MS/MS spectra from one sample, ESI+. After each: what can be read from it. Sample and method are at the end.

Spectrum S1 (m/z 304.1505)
INTENSE (> 50 %): 86.0966 [C5H12N+] 132.1021 [C6H14NO2+] | MODERATE (10–50 %): 127.0502 [C5H7N2O2+] 143.1181 [C7H15N2O+] 145.0610 [C5H9N2O3+] 159.1128 [C7H15N2O2+] 173.0559 [C6H9N2O4+] 189.1236 [C8H17N2O3+] 240.1344 [C11H18N3O3+ (CH2O2 + H2O lost)] | FAINT (≤ 10 %): 100.0395 [C4H6NO2+]
-> C12H22N3O6+; most likely C12H21N3O6 as [M+H]+. No structure assigned. Likely class: Polypeptides. Confidence 1.00. Eluted at 58 s.
Candidates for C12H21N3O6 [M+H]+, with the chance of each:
  Asp-Gly-Leu, CC(C)CC(NC(=O)CNC(=O)C(N)CC(=O)O)C(=O)O: 0.17
  Asp-Gly-Ile, CCC(C)C(NC(=O)CNC(=O)C(N)CC(=O)O)C(=O)O: 0.09
  other: 0.74

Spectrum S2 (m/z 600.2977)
INTENSE (> 50 %): 129.1022 [C6H13N2O+] 600.2983 [precursor] | MODERATE (10–50 %): 84.0809 [C5H10N+] 214.1184 [C9H16N3O3+] 222.1238 [C11H16N3O2+] 240.1345 [C11H18N3O3+] 245.0771 262.1028 [C9H16N3O6+] 321.1915 339.2033
-> C25H42N7O10+; most likely C25H41N7O10 as [M+H]+. No structure assigned. Likely class: Peptidomimetics. Confidence 0.99. Eluted at 36 s.
Candidates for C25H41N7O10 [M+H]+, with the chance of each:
  CC(C)C(NC(=O)C(CCCCN)NC(=O)C1CCC(=O)N1)C(=O)NC(CC(N)=O)C(=O)NC(CCC(=O)O)C(=O)O (in silico): 0.13
  other: 0.87

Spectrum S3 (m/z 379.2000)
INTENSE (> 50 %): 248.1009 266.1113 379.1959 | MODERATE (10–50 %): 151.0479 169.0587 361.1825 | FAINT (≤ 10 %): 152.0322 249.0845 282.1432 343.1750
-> No annotation. Eluted at 59 s.

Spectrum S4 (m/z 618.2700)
INTENSE (> 50 %): 86.0965 [C5H12N+] 244.0931 245.0768 [C9H13N2O6+] 261.1193 [C9H17N4O5+] | MODERATE (10–50 %): 84.0444 [C4H6NO+] 130.0500 [C5H8NO3+] 147.0764 [C5H11N2O3+] 217.0819 [C8H13N2O5+] 226.0832 227.0665
-> C24H40N7O12+; most likely C24H39N7O12 as [M+H]+. No structure assigned. Confidence 0.99. Eluted at 34 s.

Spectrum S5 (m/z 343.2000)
INTENSE (> 50 %): 230.1138 [C9H16N3O4+] | MODERATE (10–50 %): 86.0966 [C5H12N+] 127.0866 [C6H11N2O+] 129.1023 [C6H13N2O+] 133.0609 [C4H9N2O3+] 155.0817 [C7H11N2O2+] 211.1444 [C11H19N2O2+] 213.0871 [C9H13N2O4+] 244.1294 [C10H18N3O4+ (C5H9NO lost)] 343.1984 [precursor]
-> C15H27N4O5+; most likely C15H26N4O5 as [M+H]+. No structure assigned. Confidence 0.99. Eluted at 33 s.

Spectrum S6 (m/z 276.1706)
INTENSE (> 50 %): 259.1441 [C15H19N2O2+ (NH3 lost)] 276.1706 [precursor] | MODERATE (10–50 %): 84.0809 [C5H10N+] 91.0543 [C7H7+] 120.0808 [C8H10N+] 175.0867 [C10H11N2O+] 231.1493 [C14H19N2O+ (CH3NO lost)] | FAINT (≤ 10 %): 129.1022 [C6H13N2O+] 138.0548 [C7H8NO2+] 203.0814 [C11H11N2O2+ (C4H11N lost)]
-> The ion is C15H22N3O2+. Confidence 1.00. Eluted at 46 s.
Candidates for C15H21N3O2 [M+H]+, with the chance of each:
  3-(4-aminobutyl)-6-benzylpiperazine-2,5-dione, NCCCCC1NC(=O)C(Cc2ccccc2)NC1=O: 0.41
  other: 0.59

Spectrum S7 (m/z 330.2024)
INTENSE (> 50 %): 217.1187 [C9H17N2O4+] | MODERATE (10–50 %): 86.0966 [C5H12N+] 183.1494 [C10H19N2O+] 211.1444 [C11H19N2O2+] 330.2026 [precursor] | FAINT (≤ 10 %): 98.0602 120.0656 199.1079 [C9H15N2O3+] 312.1915
-> The ion is C15H28N3O5+. Possibly formed in the source. Confidence 1.00. Eluted at 59 s.

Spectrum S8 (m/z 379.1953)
INTENSE (> 50 %): 379.1955 [precursor] | MODERATE (10–50 %): 151.0479 [C5H8N2NaO2+] 152.0319 [C5H7NNaO3+] 169.0585 [C5H10N2NaO3+] 233.1263 [C11H18N2NaO2+] 251.1366 [C11H20N2NaO3+] 334.1738 [C15H25N3NaO4+ (CH3NO lost)] 362.1689 [C16H25N3NaO5+ (NH3 lost)] | FAINT (≤ 10 %): 266.1114 [C10H17N3NaO4+] 344.1587
-> C16H28N4NaO5+; most likely C16H28N4O5 as [M+Na]+. No structure assigned. Confidence 1.00. Eluted at 41 s.

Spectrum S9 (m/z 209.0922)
INTENSE (> 50 %): 94.0652 [C6H8N+ from *c1ccccc1N] 146.0600 [C9H8NO+ (CH5NO2 lost)] 192.0655 [C10H10NO3+ (NH3 lost)] | MODERATE (10–50 %): 99.0077 [C4H3O3+] 118.0651 [C8H8N+ (C2H5NO3 lost)] 120.0444 [C7H6NO+ from *C(=O)c1ccccc1N] 136.0757 [C8H10NO+ from *CC(=O)c1ccccc1N] 150.0550 [C8H8NO2+ (C2H5NO lost)] 174.0551 [C10H8NO2+ (H2O + NH3 lost)] | FAINT (≤ 10 %): 163.0866 [C9H11N2O+ (CH2O2 lost)]
-> Kynurenine, C10H12N2O3, [M+H]+, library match (level 2). SMILES Nc1ccccc1C(=O)CC(N)C(=O)O. Eluted at 34 s.

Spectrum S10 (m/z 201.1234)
INTENSE (> 50 %): 86.0966 [C5H12N+] 173.1286 [C8H17N2O2+ (CO lost)] 201.1241 [precursor] | MODERATE (10–50 %): 87.0554 [C3H7N2O+] 128.1071 [C7H14NO+ (C2H3NO2 lost)] 153.1024 [C8H13N2O+ (CH4O2 lost)] 155.1188 [C8H15N2O+ (CH2O2 lost)] 156.1020 [C8H14NO2+ (CH3NO lost)] 183.1127 [C9H15N2O2+ (H2O lost)] | FAINT (≤ 10 %): 131.9747
-> The ion is C9H17N2O3+. Likely class: Carboxylic acids and derivatives. Confidence 1.00. Eluted at 43 s.

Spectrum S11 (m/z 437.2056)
INTENSE (> 50 %): 203.1027 [C8H15N2O4+] | MODERATE (10–50 %): 110.0714 [C5H8N3+] 136.0757 [C8H10NO+] 156.0770 [C6H10N3O2+] 207.1130 [C11H15N2O2+] | FAINT (≤ 10 %): 86.0966 [C5H12N+] 185.0925 304.1764 322.1890
-> C20H29N4O7+; most likely C20H28N4O7 as [M+H]+. No structure assigned. Likely class: Polypeptides. Confidence 0.94. Eluted at 44 s.
Candidates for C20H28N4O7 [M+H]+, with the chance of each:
  CC(NC(=O)C(N)Cc1ccc(O)cc1)C(=O)N1CCCC1C(=O)NC(CO)C(=O)O (in silico): 0.14
  CC(N)C(=O)NC(Cc1ccc(O)cc1)C(=O)N1CCCC1C(=O)NC(CO)C(=O)O (in silico): 0.03
  other: 0.83

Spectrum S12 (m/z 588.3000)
INTENSE (> 50 %): 187.1079 [C8H15N2O3+] 285.1193 | MODERATE (10–50 %): 202.0825 [C7H12N3O4+] 268.0929 303.1303 [C11H19N4O6+] 384.1885 402.1992 [C16H28N5O7+] | FAINT (≤ 10 %): 115.0505 [C4H7N2O2+] 198.0877 [C8H12N3O3+] 366.1782 [C16H24N5O5+]
-> C24H42N7O10+; most likely C24H41N7O10 as [M+H]+. No structure assigned. Likely class: Carboxylic acids and derivatives. Confidence 0.96. Eluted at 53 s.

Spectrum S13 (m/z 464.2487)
INTENSE (> 50 %): 464.2484 [precursor] | MODERATE (10–50 %): 375.2370 [C18H32N4NaO3+ (C2H3NO3 lost)] 447.2219 [C20H32N4NaO6+ (NH3 lost)] | FAINT (≤ 10 %): 138.0527 [C5H9NNaO2+] 155.0431 [C4H8N2NaO3+] 252.0960 [C9H15N3NaO4+] 253.1518 349.2218 350.2055 [C16H29N3NaO4+] 359.2441
-> C20H35N5NaO6+; most likely C20H35N5O6 as [M+Na]+. No structure assigned. Confidence 0.98. Eluted at 55 s.
Candidates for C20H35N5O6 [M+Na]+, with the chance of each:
  CC(C)CC(N)C(=O)NC(C(=O)N1CCCC1C(=O)NC(CC(N)=O)C(=O)O)C(C)C (in silico): 0.13
  CCC(C)C(N)C(=O)NC(C(=O)N1CCCC1C(=O)NC(CC(N)=O)C(=O)O)C(C)C (in silico): 0.03
  other: 0.84

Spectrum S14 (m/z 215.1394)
INTENSE (> 50 %): 116.0707 [C5H10NO2+ (C5H9NO lost)] 169.1337 [C9H17N2O+ (CH2O2 lost)] | MODERATE (10–50 %): 86.0966 [C5H12N+] 141.1022 [C7H13N2O+ (C3H6O2 lost)] 141.1386 [C8H17N2+ (C2H2O3 lost)] 169.0610 197.1285 [C10H17N2O2+ (H2O lost)] 215.1411 [precursor] | FAINT (≤ 10 %): 133.0318 187.1443 [C9H19N2O2+ (CO lost)]
-> The ion is C10H19N2O3+. Possibly formed in the source. Confidence 1.00. Eluted at 43 s.

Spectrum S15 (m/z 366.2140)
INTENSE (> 50 %): 110.0714 [C5H8N3+] 166.0616 [C7H8N3O2+] 251.1503 [C12H19N4O2+] | MODERATE (10–50 %): 156.0770 [C6H10N3O2+] 223.1555 [C11H19N4O+] 229.1548 [C11H21N2O3+] 234.1238 [C12H16N3O2+] 235.1191 [C11H15N4O2+] 330.1926 [C17H24N5O2+ (2 H2O lost)] 366.2146 [precursor]
-> C17H28N5O4+; most likely C17H27N5O4 as [M+H]+. No structure assigned. Confidence 0.97. Eluted at 33 s.
Candidates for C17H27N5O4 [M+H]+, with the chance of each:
  CC(C)CC(N)C(=O)NC(Cc1cnc[nH]1)C(=O)N1CCCC1C(=O)O: 0.47
  CCC(C)C(N)C(=O)NC(Cc1cnc[nH]1)C(=O)N1CCCC1C(=O)O: 0.11
  other: 0.42

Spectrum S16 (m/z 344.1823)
INTENSE (> 50 %): 199.1077 [C9H15N2O3+] 227.1028 [C10H15N2O4+] | MODERATE (10–50 %): 102.0550 [C4H8NO2+] 127.0866 [C6H11N2O+] 148.0604 [C5H10NO4+] 183.1129 [C9H15N2O2+] 197.0921 [C9H13N2O3+] 229.1184 [C10H17N2O4+] 344.1819 [precursor] | FAINT (≤ 10 %): 118.0863 [C5H12NO2+]
-> C15H26N3O6+; most likely C15H25N3O6 as [M+H]+. No structure assigned. Likely class: Carboxylic acids and derivatives. Confidence 0.99. Eluted at 47 s.
Candidates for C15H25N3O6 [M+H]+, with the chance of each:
  Pro-Glu-Val, CC(C)C(NC(=O)C(CCC(=O)O)NC(=O)C1CCCN1)C(=O)O: 0.29
  other: 0.71

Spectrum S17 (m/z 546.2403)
INTENSE (> 50 %): 332.1452 [C13H22N3O7+] | MODERATE (10–50 %): 157.0973 [C7H13N2O2+] 185.0921 [C8H13N2O3+] 187.1077 [C8H15N2O3+] 235.0926 [C8H15N2O6+] | FAINT (≤ 10 %): 148.0604 [C5H10NO4+] 167.0814 215.1031 217.0819 [C8H13N2O5+] 314.1344 [C13H20N3O6+]
-> C22H36N5O11+; most likely C22H35N5O11 as [M+H]+. No structure assigned. Likely class: Polypeptides. Confidence 0.98. Eluted at 40 s.
Candidates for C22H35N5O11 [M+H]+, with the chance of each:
  CC(C)C(NC(=O)C(N)CC(=O)O)C(=O)N1CCCC1C(=O)NC(CO)C(=O)NC(CCC(=O)O)C(=O)O (in silico): 0.22
  other: 0.78

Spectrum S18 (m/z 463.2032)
INTENSE (> 50 %): 86.0966 [C5H12N+] 217.0824 [C8H13N2O5+] 245.0770 [C9H13N2O6+] | MODERATE (10–50 %): 84.0448 [C4H6NO+] 102.0550 [C4H8NO2+] 130.0499 [C5H8NO3+] 182.0450 [C8H8NO4+] 219.1344 [C9H19N2O4+] | FAINT (≤ 10 %): 199.0709 [C8H11N2O4+] 417.1427
-> C18H31N4O10+; most likely C18H30N4O10 as [M+H]+. No structure assigned. Likely class: Polypeptides. Confidence 1.00. Eluted at 42 s.
Candidates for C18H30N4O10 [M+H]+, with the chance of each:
  CC(C)CC(NC(=O)C(CCC(=O)O)NC(=O)C(N)CC(=O)O)C(=O)NC(CO)C(=O)O (in silico): 0.06
  CCC(C)C(NC(=O)C(CCC(=O)O)NC(=O)C(N)CC(=O)O)C(=O)NC(CO)C(=O)O (in silico): 0.04
  other: 0.90

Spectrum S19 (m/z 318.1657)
INTENSE (> 50 %): 86.0966 [C5H12N+] 132.1020 [C6H14NO2+] | MODERATE (10–50 %): 84.0445 [C4H6NO+] 141.0658 [C6H9N2O2+] 143.1180 [C7H15N2O+] 159.0767 [C6H11N2O3+] 169.0612 [C7H9N2O3+] 187.0715 [C7H11N2O4+] 189.1236 [C8H17N2O3+] | FAINT (≤ 10 %): 254.1500 [C12H20N3O3+ (CH2O2 + H2O lost)]
-> C13H24N3O6+; most likely C13H23N3O6 as [M+H]+. No structure assigned. Confidence 0.98. Eluted at 56 s.

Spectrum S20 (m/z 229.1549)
INTENSE (> 50 %): 229.1549 [precursor] | MODERATE (10–50 %): 86.0966 [C5H12N+] 116.0707 [C5H10NO2+] 183.1131 [C9H15N2O2+ (C2H6O lost)] | FAINT (≤ 10 %): 84.0446 [C4H6NO+] 132.1022 [C6H14NO2+ (C5H7NO lost)] 142.1059 183.1490 [C10H19N2O+ (CH2O2 lost)] 211.1079 212.1110
-> C11H21N2O3+; most likely C11H20N2O3 as [M+H]+. No structure assigned. Likely class: Carboxylic acids and derivatives. Confidence 0.94. Eluted at 54 s.

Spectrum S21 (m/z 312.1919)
INTENSE (> 50 %): 169.1337 [C9H17N2O+] 197.1286 [C10H17N2O2+] | MODERATE (10–50 %): 116.0707 [C5H10NO2+] | FAINT (≤ 10 %): 215.1396 [C10H19N2O3+ (C5H7NO lost)] 284.0918 312.1925 [precursor]
-> C15H26N3O4+; most likely C15H25N3O4 as [M+H]+. No structure assigned. Likely class: Carboxylic acids and derivatives. Confidence 1.00. Eluted at 56 s.
Candidates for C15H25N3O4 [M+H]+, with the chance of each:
  Pro-Val-Pro, CC(C)C(NC(=O)C1CCCN1)C(=O)N1CCCC1C(=O)O: 0.48
  Val-pro-pro, CC(C)C(N)C(=O)N1CCCC1C(=O)N1CCCC1C(=O)O: 0.11
  other: 0.41

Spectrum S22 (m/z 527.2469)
INTENSE (> 50 %): 217.1186 | MODERATE (10–50 %): 84.0445 [C4H6NO+] 101.0711 [C4H9N2O+] 183.0768 [C8H11N2O3+] 199.1077 [C9H15N2O3+] 311.1349 | FAINT (≤ 10 %): 120.0656 [C4H10NO3+] 155.0814 [C7H11N2O2+] 181.0974 [C9H13N2O2+] 200.1033 [C8H14N3O3+]
-> C22H35N6O9+; most likely C22H34N6O9 as [M+H]+. No structure assigned. Likely class: Polypeptides. Confidence 0.99. Eluted at 34 s.
Candidates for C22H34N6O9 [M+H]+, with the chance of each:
  CC(NC(=O)C1CCC(=O)N1)C(=O)NC(CCC(N)=O)C(=O)N1CCCC1C(=O)NC(C(=O)O)C(C)O (in silico): 0.18
  other: 0.82

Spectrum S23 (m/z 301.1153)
INTENSE (> 50 %): 204.0632 [C9H11NNaO3+ (C5H7NO lost)] 301.1156 [precursor] | MODERATE (10–50 %): 138.0526 [C5H9NNaO2+] | FAINT (≤ 10 %): 84.0809 187.1082 188.1109
-> C14H18N2NaO4+; most likely C14H18N2O4 as [M+Na]+. No structure assigned. Likely class: Carboxylic acids and derivatives. Confidence 0.99. Eluted at 50 s.
Candidates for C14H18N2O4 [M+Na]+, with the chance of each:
  tyrosyl-proline, NC(Cc1ccc(O)cc1)C(=O)N1CCCC1C(=O)O: 0.11
  prolyltyrosine, O=C(O)C(Cc1ccc(O)cc1)NC(=O)C1CCCN1: 0.08
  other: 0.81

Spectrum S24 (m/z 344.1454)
INTENSE (> 50 %): 127.0866 [C6H11N2O+] 197.0920 [C9H13N2O3+] | MODERATE (10–50 %): 84.0445 [C4H6NO+] 102.0550 [C4H8NO2+] 130.0499 [C5H8NO3+] 148.0604 [C5H10NO4+] 155.0815 [C7H11N2O2+] 199.1077 [C9H15N2O3+] 227.1028 [C10H15N2O4+] | FAINT (≤ 10 %): 229.1184 [C10H17N2O4+]
-> C14H22N3O7+; most likely C14H21N3O7 as [M+H]+. No structure assigned. Confidence 0.98. Eluted at 46 s.

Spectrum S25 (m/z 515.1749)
INTENSE (> 50 %): 256.0929 [C10H14N3O5+] 282.1084 [C12H16N3O5+] 417.1978 [C17H29N4O8+ (H3PO4 lost)] | MODERATE (10–50 %): 153.0661 [C7H9N2O2+] 183.1129 [C9H15N2O2+] 229.1185 [C10H17N2O4+] 238.0825 [C10H12N3O4+] 300.1187 [C12H18N3O6+] 373.1717 399.1876
-> C17H32N4O12P+; most likely C17H31N4O12P as [M+H]+. No structure assigned. Confidence 0.98. Eluted at 38 s.

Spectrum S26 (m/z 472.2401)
INTENSE (> 50 %): 115.0866 [C5H11N2O+] 226.1188 [C10H16N3O3+] | MODERATE (10–50 %): 84.0445 [C4H6NO+] 118.0863 [C5H12NO2+] 198.1237 [C9H16N3O2+] 355.1614 [C15H23N4O6+] 357.1772 [C15H25N4O6+] 472.2398 [precursor] | FAINT (≤ 10 %): 212.1032 [C9H14N3O3+] 258.1083 [C10H16N3O5+]
-> C20H34N5O8+; most likely C20H33N5O8 as [M+H]+. No structure assigned. Confidence 1.00. Eluted at 41 s.
Candidates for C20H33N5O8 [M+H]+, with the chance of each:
  CC(C)C(NC(=O)C(CCC(=O)O)NC(=O)C(CCC(N)=O)NC(=O)C1CCCN1)C(=O)O (in silico): 0.17
  other: 0.83

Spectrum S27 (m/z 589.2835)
INTENSE (> 50 %): 187.1078 [C8H15N2O3+] | MODERATE (10–50 %): 286.1023 385.1714 403.1817 [C16H27N4O8+] | FAINT (≤ 10 %): 105.0659 [C3H9N2O2+] 268.0930 [C11H14N3O5+] 286.1755 [C13H24N3O4+] 304.1127 357.1763 375.1872
-> C24H41N6O11+; most likely C24H40N6O11 as [M+H]+. No structure assigned. Likely class: Carboxylic acids and derivatives. Confidence 0.93. Eluted at 55 s.
Candidates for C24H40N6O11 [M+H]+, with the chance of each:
  CC(NC(=O)C1CCCN1C(=O)C(NC(=O)C(NC(=O)C(CC(=O)O)NC(=O)C(N)CO)C(C)O)C(C)C)C(=O)O (in silico): 0.11
  other: 0.89

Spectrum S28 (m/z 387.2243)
INTENSE (> 50 %): 183.1494 [C10H19N2O+] | MODERATE (10–50 %): 86.0966 [C5H12N+] 159.0767 [C6H11N2O3+] 211.1443 [C11H19N2O2+] 268.1656 [C13H22N3O3+] 272.1606 [C12H22N3O4+] 387.2247 [precursor] | FAINT (≤ 10 %): 155.0818 [C7H11N2O2+] 171.1124 [C8H15N2O2+] 369.2136 [C17H29N4O5+ (H2O lost)]
-> C17H31N4O6+; most likely C17H30N4O6 as [M+H]+. No structure assigned. Confidence 0.99. Eluted at 57 s.
Candidates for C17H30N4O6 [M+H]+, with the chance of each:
  CC(C)CC(NC(=O)C1CCCN1)C(=O)NCC(=O)NC(C(=O)O)C(C)O (in silico): 0.13
  CCC(C)C(NC(=O)C1CCCN1)C(=O)NCC(=O)NC(C(=O)O)C(C)O (in silico): 0.07
  other: 0.80

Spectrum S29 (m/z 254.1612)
INTENSE (> 50 %): 195.1129 [C10H15N2O2+ (CH5N3 lost)] 254.1613 [precursor] | MODERATE (10–50 %): 194.1289 [C10H16N3O+ (CH4N2O lost)] | FAINT (≤ 10 %): 98.0601 125.0710 129.1023 136.0759 167.1180 [C9H15N2O+ (C2H5N3O lost)] 237.1350 [C11H17N4O2+ (NH3 lost)]
-> The ion is C11H20N5O2+. Likely class: Carboxylic acids and derivatives. Confidence 1.00. Eluted at 36 s.

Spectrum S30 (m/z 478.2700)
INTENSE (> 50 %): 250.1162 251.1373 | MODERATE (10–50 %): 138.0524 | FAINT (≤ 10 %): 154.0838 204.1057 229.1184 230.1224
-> Not annotated. Eluted at 45 s.

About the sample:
Organisms in the study include: Pseudomonas, Bacillus
Instrument: Q Exactive
Preparation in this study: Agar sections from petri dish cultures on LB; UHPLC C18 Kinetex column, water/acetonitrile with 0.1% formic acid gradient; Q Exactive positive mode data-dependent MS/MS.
This injection: time: 96 h; medium: LB agar
Data set: Pseud Bac timecourse 2
